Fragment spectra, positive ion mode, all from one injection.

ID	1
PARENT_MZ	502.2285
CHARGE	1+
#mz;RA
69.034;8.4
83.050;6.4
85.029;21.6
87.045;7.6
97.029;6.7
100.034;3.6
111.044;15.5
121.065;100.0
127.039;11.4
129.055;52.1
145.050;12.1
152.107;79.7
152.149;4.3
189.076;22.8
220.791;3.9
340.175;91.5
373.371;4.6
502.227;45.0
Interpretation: Ion C23H36NO11+, likely [M+H]+ of C23H35NO11; structure open. Likely class: Organooxygen compounds. RT 205 s.
Annotated peaks: 69.034 C4H5O+; 83.050 C5H7O+; 85.029 C4H5O2+; 87.045 C4H7O2+; 97.029 C5H5O2+; 111.044 C6H7O2+; 121.065 C8H9O+; 127.039 C6H7O3+; 129.055 C6H9O3+; 145.050 C6H9O4+; 152.107 C9H14NO+; 189.076 C8H13O5+; 340.175 C17H26NO6+; 502.227 C23H36NO11+ precursor

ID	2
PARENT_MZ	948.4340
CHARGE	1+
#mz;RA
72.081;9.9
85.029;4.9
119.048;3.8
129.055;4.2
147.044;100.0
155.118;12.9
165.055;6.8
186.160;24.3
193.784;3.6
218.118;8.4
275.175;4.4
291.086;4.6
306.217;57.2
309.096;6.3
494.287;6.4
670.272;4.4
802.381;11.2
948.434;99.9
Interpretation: No confident match or formula. RT 225 s.

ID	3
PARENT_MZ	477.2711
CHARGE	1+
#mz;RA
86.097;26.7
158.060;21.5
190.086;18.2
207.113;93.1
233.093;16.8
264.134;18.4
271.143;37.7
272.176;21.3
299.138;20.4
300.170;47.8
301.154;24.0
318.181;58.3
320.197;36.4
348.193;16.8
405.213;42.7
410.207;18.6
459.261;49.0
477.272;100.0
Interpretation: Ion C24H37N4O6+, likely [M+H]+ of C24H36N4O6; structure open. RT 227 s.
Annotated peaks: 86.097 C5H12N+; 158.060 C10H8NO+; 190.086 C11H12NO2+; 207.113 C11H15N2O2+; 233.093 C12H13N2O3+; 264.134 C13H18N3O3+; 271.143 C16H19N2O2+; 272.176 C16H22N3O+; 299.138 C17H19N2O3+; 300.170 C17H22N3O2+; 301.154 C17H21N2O3+; 318.181 C17H24N3O3+; 320.197 C17H26N3O3+; 348.193 C18H26N3O4+; 405.213 C20H29N4O5+; 410.207 C23H28N3O4+; 459.261 C24H35N4O5+; 477.272 C24H37N4O6+ precursor

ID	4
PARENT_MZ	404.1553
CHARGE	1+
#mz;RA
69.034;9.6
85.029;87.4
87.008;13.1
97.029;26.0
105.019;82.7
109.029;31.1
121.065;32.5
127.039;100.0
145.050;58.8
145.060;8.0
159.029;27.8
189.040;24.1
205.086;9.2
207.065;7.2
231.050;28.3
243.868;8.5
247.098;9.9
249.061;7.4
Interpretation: Ion C17H26NO10+, likely [M+NH4]+ of C17H22O10; structure open. RT 236 s.
Annotated peaks: 69.034 C4H5O+; 85.029 C4H5O2+; 87.008 C3H3O3+; 97.029 C5H5O2+; 105.019 C3H5O4+; 109.029 C6H5O2+; 121.065 C8H9O+; 127.039 C6H7O3+; 145.050 C6H9O4+; 159.029 C6H7O5+; 189.040 C7H9O6+; 205.086 C12H13O3+; 207.065 C11H11O4+; 231.050 C9H11O7+; 247.098 C14H15O4+; 249.061 C9H13O8+
Chance of each structure for C17H22O10 [M+NH4]+: O=C(O)CC(=O)OCC1OC(OCCc2ccc(O)cc2)C(O)C(O)C1O 15%; O=C(O)CC(=O)OCC1OC(Oc2ccc(CCO)cc2)C(O)C(O)C1O (in silico) 5%; other 80%

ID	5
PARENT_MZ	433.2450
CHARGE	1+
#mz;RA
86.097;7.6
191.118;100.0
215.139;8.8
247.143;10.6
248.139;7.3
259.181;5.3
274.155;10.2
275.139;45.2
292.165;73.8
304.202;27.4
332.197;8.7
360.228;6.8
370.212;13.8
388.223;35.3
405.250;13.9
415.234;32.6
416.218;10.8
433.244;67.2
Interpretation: Ion C22H33N4O5+, likely [M+H]+ of C22H32N4O5; structure open. Likely class: Polypeptides. RT 238 s.
Annotated peaks: 86.097 C5H12N+; 191.118 C11H15N2O+; 215.139 C10H19N2O3+; 247.143 C14H19N2O2+; 248.139 C13H18N3O2+; 259.181 C16H23N2O+; 274.155 C15H20N3O2+; 275.139 C15H19N2O3+; 292.165 C15H22N3O3+; 304.202 C17H26N3O2+; 332.197 C18H26N3O3+; 360.228 C20H30N3O3+; 370.212 C21H28N3O3+; 388.223 C21H30N3O4+; 405.250 C21H33N4O4+; 415.234 C22H31N4O4+; 416.218 C22H30N3O5+; 433.244 C22H33N4O5+ precursor
Chance of each structure for C22H32N4O5 [M+H]+: CCC(C)C1NC(=O)C(N)Cc2cc(ccc2OC)C=CNC(=O)C(C(C)O)NC1=O (in silico) 12%; other 88%

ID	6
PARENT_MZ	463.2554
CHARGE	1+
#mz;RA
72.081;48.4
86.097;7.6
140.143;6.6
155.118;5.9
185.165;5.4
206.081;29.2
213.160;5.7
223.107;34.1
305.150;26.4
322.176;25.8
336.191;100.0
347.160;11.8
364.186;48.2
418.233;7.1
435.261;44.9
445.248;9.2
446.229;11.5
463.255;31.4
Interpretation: Ion C23H35N4O6+, likely [M+H]+ of C23H34N4O6; structure open. Likely class: Carboxylic acids and derivatives. RT 243 s.
Annotated peaks: 72.081 C4H10N+; 86.097 C5H12N+; 140.143 C9H18N+; 155.118 C8H15N2O+; 185.165 C10H21N2O+; 206.081 C11H12NO3+; 213.160 C11H21N2O2+; 223.107 C11H15N2O3+; 305.150 C16H21N2O4+; 322.176 C16H24N3O4+; 336.191 C17H26N3O4+; 347.160 C18H23N2O5+; 364.186 C18H26N3O5+; 418.233 C22H32N3O5+; 435.261 C22H35N4O5+; 446.229 C23H32N3O6+; 463.255 C23H35N4O6+ precursor

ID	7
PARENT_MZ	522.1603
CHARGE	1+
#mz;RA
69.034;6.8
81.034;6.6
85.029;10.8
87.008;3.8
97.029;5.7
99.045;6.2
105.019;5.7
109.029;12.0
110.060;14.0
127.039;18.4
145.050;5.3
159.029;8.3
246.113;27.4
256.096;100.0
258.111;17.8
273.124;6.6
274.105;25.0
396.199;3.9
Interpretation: Best ion formula, uncertain: C24H28NO12+. This ion alone may not settle the call. RT 250 s.
Annotated peaks: 69.034 C4H5O+; 81.034 C5H5O+; 85.029 C4H5O2+; 97.029 C5H5O2+; 99.045 C5H7O2+; 105.019 C3H5O4+; 109.029 C6H5O2+; 110.060 C6H8NO+; 127.039 C6H7O3+; 145.050 C6H9O4+; 159.029 C6H7O5+; 246.113 C14H16NO3+; 256.096 C15H14NO3+; 258.111 C12H18O6+•; 274.105 C12H18O7+•

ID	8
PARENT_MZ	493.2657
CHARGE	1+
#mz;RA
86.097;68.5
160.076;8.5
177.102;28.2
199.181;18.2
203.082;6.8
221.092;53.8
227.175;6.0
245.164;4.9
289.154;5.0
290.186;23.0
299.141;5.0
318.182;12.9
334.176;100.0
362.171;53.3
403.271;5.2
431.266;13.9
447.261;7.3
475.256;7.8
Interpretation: Ion C24H37N4O7+, likely [M+H]+ of C24H36N4O7; structure open. Likely class: Carboxylic acids and derivatives. RT 254 s.
Annotated peaks: 86.097 C5H12N+; 160.076 C10H10NO+; 177.102 C10H13N2O+; 199.181 C11H23N2O+; 203.082 C11H11N2O2+; 221.092 C11H13N2O3+; 227.175 C12H23N2O2+; 245.164 C15H21N2O+; 289.154 C16H21N2O3+; 290.186 C16H24N3O2+; 299.141 C17H19N2O3+; 318.182 C17H24N3O3+; 334.176 C17H24N3O4+; 362.171 C18H24N3O5+; 403.271 C22H35N4O3+; 431.266 C23H35N4O4+; 447.261 C23H35N4O5+; 475.256 C24H35N4O6+

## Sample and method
Source: Selaginella kraussiana
Mass spectrometer: Orbitrap Fusion
Setting: botanical garden, adult live plants
Material: leaf
Dataset: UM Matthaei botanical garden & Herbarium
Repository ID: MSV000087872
